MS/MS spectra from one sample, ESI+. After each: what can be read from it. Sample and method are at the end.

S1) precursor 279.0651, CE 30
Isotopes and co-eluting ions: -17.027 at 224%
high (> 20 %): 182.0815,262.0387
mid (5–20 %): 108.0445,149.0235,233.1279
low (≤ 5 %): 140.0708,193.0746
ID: C9H15N2O6S+; most likely C9H11NO6S as [M+NH4]+. No structure assigned. Observed at 1.7 min.
Annotated peaks: m/z 108.0445 C6H6NO+; m/z 140.0708 C7H10NO2+; m/z 149.0235 C8H5O3+; m/z 182.0815 C9H12NO3+ loss of H3NO3S; m/z 262.0387 C9H12NO6S+ loss of NH3
Possible structures for C9H11NO6S [M+NH4]+ (probability): (4-acetamido-2-methoxyphenyl) hydrogen sulfate, COc1cc(NC(C)=O)ccc1OS(=O)(=O)O, p=21%; COc1ccc(NC(C)=O)cc1OS(=O)(=O)O (in silico), p=9%; 2-methoxyacetaminophen sulfate, COc1cc(OS(=O)(=O)O)ccc1NC(C)=O, p=4%; not listed, p=66%

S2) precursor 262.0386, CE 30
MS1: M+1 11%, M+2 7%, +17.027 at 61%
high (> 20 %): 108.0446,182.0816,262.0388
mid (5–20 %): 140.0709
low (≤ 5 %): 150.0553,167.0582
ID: The ion is C9H12NO6S+. Observed at 1.7 min.
Annotated peaks: m/z 108.0446 C6H6NO+; m/z 140.0709 C7H10NO2+; m/z 150.0553 C8H8NO2+; m/z 182.0816 C9H12NO3+ loss of SO3; m/z 262.0388 precursor

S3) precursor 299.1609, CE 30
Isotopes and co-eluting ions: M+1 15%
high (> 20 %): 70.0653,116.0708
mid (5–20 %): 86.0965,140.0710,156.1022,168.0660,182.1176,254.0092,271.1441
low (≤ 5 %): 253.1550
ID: C14H23N2O5+; most likely C14H22N2O5 as [M+H]+. No structure assigned. Observed at 1.7 min.
Annotated peaks: m/z 70.0653 C4H8N+; m/z 86.0965 C5H12N+; m/z 116.0708 C5H10NO2+; m/z 140.0710 C7H10NO2+; m/z 156.1022 C8H14NO2+; m/z 168.0660 C8H10NO3+; m/z 182.1176 C10H16NO2+
Possible structures for C14H22N2O5 [M+H]+ (probability): CCC(C)C(NC(=O)C1CO1)C(=O)N1CCCC1C(=O)O, p=12%; CCC(C)C(NC(=O)C(C)=O)C(=O)N1CCCC1C(=O)O (in silico), p=8%; not listed, p=80%

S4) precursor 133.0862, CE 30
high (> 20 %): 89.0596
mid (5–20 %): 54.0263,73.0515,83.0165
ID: The ion is C6H13O3+. Possibly formed in the source. Observed at 1.7 min.
Annotated peaks: m/z 89.0596 C4H9O2+ loss of C2H4O

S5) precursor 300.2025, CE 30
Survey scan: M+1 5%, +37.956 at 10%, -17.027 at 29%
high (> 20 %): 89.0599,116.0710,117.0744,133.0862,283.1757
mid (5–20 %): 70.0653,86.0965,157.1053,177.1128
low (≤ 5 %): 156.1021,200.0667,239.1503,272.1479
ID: The ion is C12H30NO7+. Observed at 1.7 min.
Annotated peaks: m/z 89.0599 C4H9O2+; m/z 133.0862 C6H13O3+; m/z 283.1757 C12H27O7+ loss of NH3

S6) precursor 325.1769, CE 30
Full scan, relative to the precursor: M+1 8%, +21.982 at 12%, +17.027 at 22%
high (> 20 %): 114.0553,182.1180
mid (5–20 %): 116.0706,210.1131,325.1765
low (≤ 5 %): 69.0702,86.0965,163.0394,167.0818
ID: Level 4: C16H24N2O5 | [M+H]+. Observed at 1.7 min.
Annotated peaks: m/z 69.0702 C5H9+; m/z 114.0553 C5H8NO2+; m/z 116.0706 C5H10NO2+; m/z 182.1180 C10H16NO2+; m/z 210.1131 C11H16NO3+; m/z 325.1765 precursor

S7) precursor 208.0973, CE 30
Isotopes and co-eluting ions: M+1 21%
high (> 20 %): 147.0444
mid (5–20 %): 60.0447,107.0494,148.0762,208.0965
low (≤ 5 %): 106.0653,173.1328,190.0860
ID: The ion is C11H14NO3+. Observed at 1.8 min.
Annotated peaks: m/z 60.0447 C2H6NO+; m/z 107.0494 C7H7O+; m/z 147.0444 C9H7O2+ loss of C2H7NO; m/z 148.0762 C9H10NO+ loss of C2H4O2; m/z 190.0860 C11H12NO2+ loss of H2O; m/z 208.0965 precursor

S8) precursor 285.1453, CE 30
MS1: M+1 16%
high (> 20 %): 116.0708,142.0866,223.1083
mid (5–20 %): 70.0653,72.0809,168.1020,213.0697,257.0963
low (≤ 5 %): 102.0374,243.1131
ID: C13H21N2O5+; most likely C13H20N2O5 as [M+H]+. No structure assigned. Observed at 1.8 min.
Annotated peaks: m/z 70.0653 C4H8N+; m/z 72.0809 C4H10N+; m/z 116.0708 C5H10NO2+; m/z 142.0866 C7H12NO2+; m/z 168.1020 C9H14NO2+; m/z 223.1083 C11H15N2O3+ loss of C2H6O2
Possible structures for C13H20N2O5 [M+H]+ (probability): CC(=O)C(=O)NC(C(=O)N1CCCC1C(=O)O)C(C)C (in silico), p=14%; CC1CC(NC(C)C(=O)N2CCCC2C(=O)O)C(=O)O1, p=5%; not listed, p=81%

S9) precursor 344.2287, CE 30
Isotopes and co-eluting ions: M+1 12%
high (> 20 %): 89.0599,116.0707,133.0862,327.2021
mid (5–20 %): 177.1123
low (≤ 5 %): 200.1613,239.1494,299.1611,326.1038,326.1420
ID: The ion is C14H34NO8+. Observed at 1.8 min.
Annotated peaks: m/z 89.0599 C4H9O2+; m/z 133.0862 C6H13O3+; m/z 177.1123 C8H17O4+; m/z 327.2021 C14H31O8+ loss of NH3

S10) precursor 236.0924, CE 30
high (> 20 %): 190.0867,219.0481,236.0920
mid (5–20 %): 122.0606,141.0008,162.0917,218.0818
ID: The ion is C12H14NO4+. Observed at 1.8 min.
Annotated peaks: m/z 122.0606 C7H8NO+; m/z 162.0917 C10H12NO+ loss of C2H2O3; m/z 190.0867 C11H12NO2+ loss of CH2O2; m/z 218.0818 C12H12NO3+ loss of H2O; m/z 236.0920 precursor
Possible structures for C12H13NO4 [M+H]+ (probability): 2-methyl-2-(3-oxo-4H-1,4-benzoxazin-2-yl)propanoic acid, CC(C)(C(=O)O)C1Oc2ccccc2NC1=O, p=14%; not listed, p=86%

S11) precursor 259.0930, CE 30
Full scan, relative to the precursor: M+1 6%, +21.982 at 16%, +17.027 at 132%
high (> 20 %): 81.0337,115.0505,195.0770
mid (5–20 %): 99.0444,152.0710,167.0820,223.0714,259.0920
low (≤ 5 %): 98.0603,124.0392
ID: The ion is C10H15N2O6+. Observed at 1.8 min.
Annotated peaks: m/z 81.0337 C5H5O+; m/z 98.0603 C5H8NO+; m/z 99.0444 C5H7O2+; m/z 115.0505 C4H7N2O2+; m/z 124.0392 C6H6NO2+; m/z 152.0710 C8H10NO2+; m/z 167.0820 C8H11N2O2+ loss of C2H4O4; m/z 195.0770 C9H11N2O3+ loss of CH2O2 + H2O; m/z 223.0714 C10H11N2O4+ loss of 2 H2O; m/z 259.0920 precursor

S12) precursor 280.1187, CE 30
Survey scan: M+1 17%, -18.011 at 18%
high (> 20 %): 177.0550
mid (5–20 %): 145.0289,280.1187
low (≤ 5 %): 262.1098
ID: Tentative composition C14H18NO5+. Observed at 1.8 min.
Annotated peaks: m/z 145.0289 C9H5O2+; m/z 177.0550 C10H9O3+; m/z 280.1187 precursor

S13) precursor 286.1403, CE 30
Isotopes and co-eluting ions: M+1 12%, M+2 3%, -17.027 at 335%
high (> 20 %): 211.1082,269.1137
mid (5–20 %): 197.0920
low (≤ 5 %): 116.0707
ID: The ion is C12H20N3O5+. Observed at 1.8 min.
Annotated peaks: m/z 197.0920 C9H13N2O3+ loss of C3H7NO2; m/z 211.1082 C10H15N2O3+ loss of C2H5NO2; m/z 269.1137 C12H17N2O5+ loss of NH3

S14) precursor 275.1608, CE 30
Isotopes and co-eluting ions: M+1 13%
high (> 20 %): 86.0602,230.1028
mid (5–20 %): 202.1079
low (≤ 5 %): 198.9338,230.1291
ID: Tentative composition C12H23N2O5+. Observed at 1.9 min.
Annotated peaks: m/z 86.0602 C4H8NO+; m/z 202.1079 C9H16NO4+ loss of C3H7NO; m/z 230.1028 C10H16NO5+ loss of C2H7N

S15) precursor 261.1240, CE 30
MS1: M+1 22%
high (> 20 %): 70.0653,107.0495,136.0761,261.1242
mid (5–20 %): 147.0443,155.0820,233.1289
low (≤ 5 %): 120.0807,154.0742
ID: Putatively cyclo(tyrosyl-prolyl) (C14H16N2O3, [M+H]+): O=C1C(Cc2ccc(O)cc2)N=C(O)C2CCCN12. Observed at 1.9 min.
Annotated peaks: m/z 70.0653 C4H8N+ pyrrolinium (proline/pyrrolidine immonium); m/z 107.0495 C7H7O+ hydroxybenzyl; m/z 136.0761 C8H10NO+ tyrosine immonium; m/z 147.0443 C9H7O2+; m/z 155.0820 C7H11N2O2+ from *C1N=C(O)C2CCCN2C1=O; m/z 233.1289 C13H17N2O2+ loss of CO; m/z 261.1242 precursor

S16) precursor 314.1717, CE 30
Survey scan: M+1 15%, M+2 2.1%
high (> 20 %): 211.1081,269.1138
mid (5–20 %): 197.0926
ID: The ion is C14H24N3O5+. Observed at 1.9 min.
Annotated peaks: m/z 197.0926 C9H13N2O3+; m/z 211.1081 C10H15N2O3+; m/z 269.1138 C12H17N2O5+ loss of C2H7N

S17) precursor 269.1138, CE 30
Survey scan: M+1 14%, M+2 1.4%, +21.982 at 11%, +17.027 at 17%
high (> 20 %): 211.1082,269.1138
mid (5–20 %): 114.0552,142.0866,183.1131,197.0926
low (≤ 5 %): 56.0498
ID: The ion is C12H17N2O5+. Observed at 1.9 min.
Annotated peaks: m/z 114.0552 C5H8NO2+; m/z 142.0866 C7H12NO2+; m/z 183.1131 C9H15N2O2+ loss of C3H2O3; m/z 197.0926 C9H13N2O3+ loss of C3H4O2; m/z 211.1082 C10H15N2O3+ loss of C2H2O2; m/z 269.1138 precursor

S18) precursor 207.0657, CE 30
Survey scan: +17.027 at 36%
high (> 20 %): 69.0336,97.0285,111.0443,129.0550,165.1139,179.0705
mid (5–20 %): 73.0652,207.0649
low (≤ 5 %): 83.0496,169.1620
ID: Tentative composition C11H11O4+. Observed at 1.9 min.
Annotated peaks: m/z 69.0336 C4H5O+; m/z 83.0496 C5H7O+; m/z 97.0285 C5H5O2+; m/z 111.0443 C6H7O2+ loss of C5H4O2; m/z 179.0705 C10H11O3+ loss of CO; m/z 207.0649 precursor

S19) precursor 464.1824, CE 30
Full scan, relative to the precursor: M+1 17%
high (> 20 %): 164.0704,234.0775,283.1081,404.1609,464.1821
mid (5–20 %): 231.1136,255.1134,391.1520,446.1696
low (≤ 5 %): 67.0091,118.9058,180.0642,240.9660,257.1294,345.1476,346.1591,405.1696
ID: C25H26N3O6+; most likely C25H25N3O6 as [M+H]+. No structure assigned. Class: Tetrapyrroles and derivatives. Observed at 2.0 min.
Annotated peaks: m/z 164.0704 C9H10NO2+; m/z 231.1136 C13H15N2O2+; m/z 234.0775 C12H12NO4+; m/z 255.1134 C15H15N2O2+; m/z 257.1294 C15H17N2O2+; m/z 283.1081 C16H15N2O3+; m/z 404.1609 C23H22N3O4+ loss of C2H4O2; m/z 464.1821 precursor

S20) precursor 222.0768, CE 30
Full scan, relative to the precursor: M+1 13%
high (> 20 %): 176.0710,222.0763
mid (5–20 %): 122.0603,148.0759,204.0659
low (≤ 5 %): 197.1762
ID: C11H12NO4+; most likely C11H11NO4 as [M+H]+. No structure assigned. Observed at 2.0 min.
Annotated peaks: m/z 122.0603 C7H8NO+; m/z 148.0759 C9H10NO+ loss of C2H2O3; m/z 176.0710 C10H10NO2+ loss of CH2O2; m/z 204.0659 C11H10NO3+ loss of H2O; m/z 222.0763 precursor

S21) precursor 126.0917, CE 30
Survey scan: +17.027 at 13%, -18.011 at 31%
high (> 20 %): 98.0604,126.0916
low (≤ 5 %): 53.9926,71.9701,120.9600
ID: The ion is C7H12NO+. Possibly formed in the source. Observed at 2.0 min.
Annotated peaks: m/z 98.0604 C5H8NO+ loss of C2H4; m/z 126.0916 precursor

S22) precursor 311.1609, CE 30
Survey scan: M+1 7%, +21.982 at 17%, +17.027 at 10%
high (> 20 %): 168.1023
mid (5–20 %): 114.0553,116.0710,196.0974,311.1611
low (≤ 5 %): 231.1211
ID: C15H23N2O5+; most likely C15H22N2O5 as [M+H]+. No structure assigned. Class: Carboxylic acids and derivatives. Observed at 2.0 min.
Annotated peaks: m/z 114.0553 C5H8NO2+; m/z 116.0710 C5H10NO2+; m/z 168.1023 C9H14NO2+; m/z 196.0974 C10H14NO3+; m/z 311.1611 precursor

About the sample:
Sample origin: Homo sapiens
Acquired on: Thermo Q Exactive Plus Orbitrap
Sample metadata: material: jejunum lumen supernatant; method: HILIC, positive mode; time: time point 14; factor: Time point 14
Data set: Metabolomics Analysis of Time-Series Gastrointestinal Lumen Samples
